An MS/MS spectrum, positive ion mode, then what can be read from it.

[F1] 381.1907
mid (4-15%): m/z 93.070 [C7H9+] 107.086 [C8H11+] 149.060 [C9H9O2+]
high (15-50%): m/z 191.070 [C11H11O3+] 261.148 [C16H21O3+] 287.128 [C17H19O4+ (C3H10O3 lost)] 363.180 [C20H27O6+ (H2O lost)] 381.188 [C20H29O7+ (precursor)]
top (>50%): m/z 303.159 [C18H23O4+ (C2H6O3 lost)] 345.170 [C20H25O5+ (2 H2O lost)]
Ion C20H29O7+, likely [M+H]+ of C20H28O7; structure open. Confidence 0.94. Eluted at 398 s.

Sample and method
Source given for the study: environmental samples
MS platform: Q Exactive
Method: DDA acquisition, positive mode
Material: seawater dissolved organic matter
Project: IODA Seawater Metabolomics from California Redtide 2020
